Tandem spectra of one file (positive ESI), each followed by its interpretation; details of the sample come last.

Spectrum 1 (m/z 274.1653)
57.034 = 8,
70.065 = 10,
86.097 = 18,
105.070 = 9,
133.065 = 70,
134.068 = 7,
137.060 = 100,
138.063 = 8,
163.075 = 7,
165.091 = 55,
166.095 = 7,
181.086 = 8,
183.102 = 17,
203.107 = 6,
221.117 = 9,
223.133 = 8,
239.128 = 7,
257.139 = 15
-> The ion is C13H24NO5+. tR 143 s.
Peak formulas, by exact mass: 257.139: C13H21O5+ (loss of NH3) | 239.128: C13H19O4+ (loss of H2O + NH3) | 221.117: C13H17O3+ (loss of 2 H2O + NH3) | 203.107: C13H15O2+ (loss of H9NO3) | 183.102: C10H15O3+ (loss of C3H9NO2) | 181.086: C10H13O3+ (loss of C3H11NO2) | 165.091: C10H13O2+ (loss of C3H11NO3) | 163.075: C10H11O2+ (loss of C3H13NO3) | 137.060: C8H9O2+ (loss of C5H15NO3) | 133.065: C9H9O+ (loss of C4H15NO4) | 105.070: C8H9+ (loss of C5H15NO5) | 57.034: C3H5O+

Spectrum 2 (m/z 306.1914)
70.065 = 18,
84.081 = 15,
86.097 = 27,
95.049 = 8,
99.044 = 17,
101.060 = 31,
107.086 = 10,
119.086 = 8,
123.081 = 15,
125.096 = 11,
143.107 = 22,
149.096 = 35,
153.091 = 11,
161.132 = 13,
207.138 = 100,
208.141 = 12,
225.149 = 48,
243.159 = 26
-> The ion is C14H28NO6+. tR 148 s.
Peak formulas, by exact mass: 243.159: C13H23O4+ (loss of CH5NO2) | 225.149: C13H21O3+ (loss of CH7NO3) | 207.138: C13H19O2+ (loss of CH9NO4) | 161.132: C12H17+ (loss of C2H11NO6) | 153.091: C9H13O2+ (loss of C5H15NO4) | 149.096: C10H13O+ (loss of C4H15NO5) | 143.107: C8H15O2+ (loss of C6H13NO4) | 125.096: C8H13O+ (loss of C6H15NO5) | 123.081: C8H11O+ (loss of C6H17NO5) | 119.086: C9H11+ (loss of C5H17NO6) | 107.086: C8H11+ (loss of C6H17NO6) | 101.060: C5H9O2+ | 99.044: C5H7O2+ | 95.049: C6H7O+

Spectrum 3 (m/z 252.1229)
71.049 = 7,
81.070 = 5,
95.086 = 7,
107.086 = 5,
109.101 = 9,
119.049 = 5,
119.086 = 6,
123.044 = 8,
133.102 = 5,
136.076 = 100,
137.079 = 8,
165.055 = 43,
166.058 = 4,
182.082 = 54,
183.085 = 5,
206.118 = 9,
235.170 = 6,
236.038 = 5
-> Level 3: C13H17NO4 | [M+H]+ | Tyr-C4:0 or isomer | CCCC(=O)NC(Cc1ccc(O)cc1)C(=O)O. tR 153 s.
Peak formulas, by exact mass: 206.118: C12H16NO2+ (loss of CH2O2) | 182.082: C9H12NO3+ (loss of C4H6O) | 165.055: C9H9O3+ (loss of C4H9NO) | 136.076: C8H10NO+ (loss of C5H8O3) | 123.044: C7H7O2+ (loss of C6H11NO2) | 119.049: C8H7O+ (loss of C5H11NO3) | 71.049: C4H7O+ (loss of C9H11NO3)

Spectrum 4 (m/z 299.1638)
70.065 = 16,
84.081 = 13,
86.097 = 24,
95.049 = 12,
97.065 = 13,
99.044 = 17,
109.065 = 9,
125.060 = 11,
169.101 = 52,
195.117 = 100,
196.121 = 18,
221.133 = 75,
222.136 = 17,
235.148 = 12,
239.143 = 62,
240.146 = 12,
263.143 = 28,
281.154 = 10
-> The ion is best explained as C19H23O3+. tR 157 s.
Peak formulas, by exact mass: 281.154: C19H21O2+ (loss of H2O) | 263.143: C19H19O+ (loss of 2 H2O) | 239.143: C17H19O+ (loss of C2H4O2) | 235.148: C18H19+ (loss of CH2O2 + H2O) | 221.133: C17H17+ (loss of C2H6O3) | 195.117: C15H15+ (loss of C4H8O3) | 169.101: C13H13+ (loss of C6H10O3) | 125.060: C7H9O2+ (loss of C12H14O) | 109.065: C7H9O+ (loss of C12H14O2) | 99.044: C5H7O2+ | 97.065: C6H9O+ | 95.049: C6H7O+

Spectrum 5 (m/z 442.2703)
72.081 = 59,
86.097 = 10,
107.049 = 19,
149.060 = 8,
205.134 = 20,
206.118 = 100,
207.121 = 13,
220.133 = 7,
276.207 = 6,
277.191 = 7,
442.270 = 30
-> Likely formula C25H35N3O4 ([M+H]+, ion C25H36N3O4+). tR 157 s.
Ranked candidates for C25H35N3O4 [M+H]+: NCCCCN(CCCNC(=O)CCc1ccc(O)cc1)C(=O)CCc1ccc(O)cc1 (in silico): 0.17 | O=C(CCc1ccc(O)cc1)NCCCCNCCCNC(=O)CCc1ccc(O)cc1 (in silico): 0.03 | other: 0.80
Peak formulas, by exact mass: 442.270: precursor | 277.191: C16H25N2O2+ (loss of C9H11NO2) | 276.207: C16H26N3O+ (loss of C9H10O3) | 220.133: C13H18NO2+ | 206.118: C12H16NO2+ | 205.134: C12H17N2O+ | 149.060: C9H9O2+ | 107.049: C7H7O+ | 86.097: C5H12N+ | 72.081: C4H10N+

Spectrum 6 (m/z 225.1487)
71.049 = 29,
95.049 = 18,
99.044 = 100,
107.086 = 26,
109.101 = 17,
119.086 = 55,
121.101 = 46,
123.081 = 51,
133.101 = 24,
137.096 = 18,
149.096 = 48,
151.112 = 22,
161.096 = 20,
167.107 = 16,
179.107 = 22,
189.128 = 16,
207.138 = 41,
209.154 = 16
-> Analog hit: 7-methylidene-10-oxo-4-propan-2-ylundec-5-enoic acid | C=C(C=CC(CCC(=O)O)C(C)C)CCC(C)=O | [M+H]+ | delta -28.0313 | -C2H4. Likely C13H20O3, observed as [M+H]+. Treat the relationship as a lead only. tR 160 s.
Peak formulas, by exact mass: 207.138: C13H19O2+ (loss of H2O) | 189.128: C13H17O+ (loss of 2 H2O) | 179.107: C11H15O2+ (loss of C2H6O) | 167.107: C10H15O2+ (loss of C3H6O) | 161.096: C11H13O+ (loss of C2H8O2) | 149.096: C10H13O+ (loss of C3H8O2) | 137.096: C9H13O+ (loss of C4H8O2) | 133.101: C10H13+ (loss of C3H8O3) | 123.081: C8H11O+ (loss of C5H10O2) | 121.101: C9H13+ (loss of C4H8O3) | 119.086: C9H11+ (loss of C4H10O3) | 109.101: C8H13+ (loss of C5H8O3) | 107.086: C8H11+ (loss of C5H10O3) | 99.044: C5H7O2+ (loss of C8H14O) | 95.049: C6H7O+ (loss of C7H14O2)

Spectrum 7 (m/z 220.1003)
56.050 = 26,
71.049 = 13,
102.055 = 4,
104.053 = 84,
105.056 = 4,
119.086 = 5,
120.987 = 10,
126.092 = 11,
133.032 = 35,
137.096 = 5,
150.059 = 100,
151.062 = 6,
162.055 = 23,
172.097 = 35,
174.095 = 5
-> Tentative: Met-C4:0 (C9H17NO3S, [M+H]+), CCCC(=O)NC(CCSC)C(=O)O, or a close isomer. tR 161 s.
Peak formulas, by exact mass: 174.095: C8H16NOS+ (loss of CH2O2) | 172.097: C8H14NO3+ (loss of CH4S) | 150.059: C5H12NO2S+ (loss of C4H6O) | 133.032: C5H9O2S+ (loss of C4H9NO) | 126.092: C7H12NO+ (loss of C2H6O2S) | 104.053: C4H10NS+ (loss of C5H8O3) | 102.055: C4H8NO2+ (loss of C5H10OS) | 71.049: C4H7O+ (loss of C5H11NO2S) | 56.050: C3H6N+ (loss of C6H12O3S)

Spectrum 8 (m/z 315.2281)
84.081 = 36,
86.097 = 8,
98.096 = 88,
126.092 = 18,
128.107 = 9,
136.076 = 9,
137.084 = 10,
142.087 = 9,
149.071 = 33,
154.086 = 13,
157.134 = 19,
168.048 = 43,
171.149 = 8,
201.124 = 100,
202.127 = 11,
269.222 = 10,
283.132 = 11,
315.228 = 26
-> The ion is C16H31N2O4+. tR 161 s.
Peak formulas, by exact mass: 315.228: precursor | 269.222: C15H29N2O2+ (loss of CH2O2) | 201.124: C9H17N2O3+ (loss of C7H14O) | 171.149: C9H19N2O+ (loss of C7H12O3) | 157.134: C8H17N2O+ (loss of C8H14O3) | 154.086: C8H12NO2+ (loss of C8H19NO2) | 149.071: C8H9N2O+ (loss of C8H22O3) | 142.087: C7H12NO2+ (loss of C9H19NO2) | 137.084: C8H11NO+• | 136.076: C8H10NO+ (loss of C8H21NO3) | 128.107: C7H14NO+ (loss of C9H17NO3) | 126.092: C7H12NO+ (loss of C9H19NO3) | 98.096: C6H12N+ | 86.097: C5H12N+ | 84.081: C5H10N+
